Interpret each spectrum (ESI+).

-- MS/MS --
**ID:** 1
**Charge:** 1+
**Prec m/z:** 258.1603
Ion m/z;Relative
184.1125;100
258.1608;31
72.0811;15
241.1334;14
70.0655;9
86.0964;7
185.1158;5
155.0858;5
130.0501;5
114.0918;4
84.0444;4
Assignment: Ion formula probably C15H20N3O+. (p = 0.55). tR 2.5 min.
Fragment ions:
  m/z 258.1608 C15H20N3O+ precursor
  m/z 241.1334 C15H17N2O+ (NH3 lost)
  m/z 184.1125 C13H14N+ (C2H6N2O lost)
  m/z 155.0858 C12H11+
  m/z 114.0918 C6H12NO+
  m/z 86.0964 C5H12N+
  m/z 84.0444 C4H6NO+
  m/z 72.0811 C4H10N+
  m/z 70.0655 C4H8N+

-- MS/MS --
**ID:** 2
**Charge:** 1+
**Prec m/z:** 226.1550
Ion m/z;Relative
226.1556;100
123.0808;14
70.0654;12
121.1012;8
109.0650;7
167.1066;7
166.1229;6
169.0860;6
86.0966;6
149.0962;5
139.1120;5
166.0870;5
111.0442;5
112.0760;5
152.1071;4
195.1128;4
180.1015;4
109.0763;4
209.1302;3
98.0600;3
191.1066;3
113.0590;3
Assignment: Ion formula probably C11H20N3O2+. (p = 0.66). tR 2.5 min.
Fragment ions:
  m/z 226.1556 C11H20N3O2+ precursor
  m/z 195.1128 C10H15N2O2+ (CH5N lost)
  m/z 180.1015 C10H14NO2+ (CH6N2 lost)
  m/z 167.1066 C10H15O2+ (CH5N3 lost)
  m/z 166.1229 C10H16NO+ (CH4N2O lost)
  m/z 166.0870 C9H12NO2+ (C2H8N2 lost)
  m/z 152.1071 C9H14NO+ (C2H6N2O lost)
  m/z 149.0962 C10H13O+ (CH7N3O lost)
  m/z 139.1120 C9H15O+ (C2H5N3O lost)
  m/z 123.0808 C8H11O+
  m/z 121.1012 C9H13+
  m/z 112.0760 C6H10NO+
  m/z 111.0442 C6H7O2+
  m/z 109.0763 C6H9N2+
  m/z 109.0650 C7H9O+
  m/z 98.0600 C5H8NO+
  m/z 86.0966 C5H12N+
  m/z 70.0654 C4H8N+

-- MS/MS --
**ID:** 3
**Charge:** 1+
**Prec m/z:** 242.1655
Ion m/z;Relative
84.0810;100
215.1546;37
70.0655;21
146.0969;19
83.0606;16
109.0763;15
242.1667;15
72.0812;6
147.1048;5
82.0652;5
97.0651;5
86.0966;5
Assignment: Ion formula probably C15H20N3+. (p = 0.55). tR 2.5 min.
Fragment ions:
  m/z 242.1667 C15H20N3+ precursor
  m/z 215.1546 C14H19N2+ (HCN lost)
  m/z 146.0969 C10H12N+ (C5H8N2 lost)
  m/z 109.0763 C6H9N2+
  m/z 86.0966 C5H12N+
  m/z 84.0810 C5H10N+
  m/z 83.0606 C4H7N2+
  m/z 82.0652 C5H8N+
  m/z 72.0812 C4H10N+
  m/z 70.0655 C4H8N+

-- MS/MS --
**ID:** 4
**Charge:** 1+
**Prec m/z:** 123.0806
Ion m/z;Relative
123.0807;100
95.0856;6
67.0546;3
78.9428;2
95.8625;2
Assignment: Composition C8H11O+; not identified further. (p = 0.99). tR 2.5 min.
Fragment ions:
  m/z 123.0807 C8H11O+ precursor
  m/z 95.0856 C7H11+ (CO lost)
  m/z 67.0546 C5H7+ (C3H4O lost)

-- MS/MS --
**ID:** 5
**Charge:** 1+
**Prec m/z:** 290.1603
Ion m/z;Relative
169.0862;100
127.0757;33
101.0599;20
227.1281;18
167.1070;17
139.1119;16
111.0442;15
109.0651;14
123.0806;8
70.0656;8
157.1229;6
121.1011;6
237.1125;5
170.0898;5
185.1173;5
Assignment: Composition C13H24NO6+; not identified further. (p = 0.99). tR 2.5 min.
Fragment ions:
  m/z 237.1125 C13H17O4+ (2 H2O + NH3 lost)
  m/z 227.1281 C12H19O4+ (CH5NO2 lost)
  m/z 185.1173 C10H17O3+
  m/z 169.0862 C9H13O3+
  m/z 167.1070 C10H15O2+
  m/z 157.1229 C9H17O2+
  m/z 139.1119 C9H15O+
  m/z 127.0757 C7H11O2+
  m/z 123.0806 C8H11O+
  m/z 121.1011 C9H13+
  m/z 111.0442 C6H7O2+
  m/z 109.0651 C7H9O+
  m/z 101.0599 C5H9O2+

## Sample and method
Organism: Homo sapiens
Acquired on: Q Exactive
Method: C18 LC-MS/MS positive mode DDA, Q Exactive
Treatment: hydrogen peroxide bleaching
Material: tooth crown (enamel and dentin)
Study: phase 3 300 human teeth samples
MassIVE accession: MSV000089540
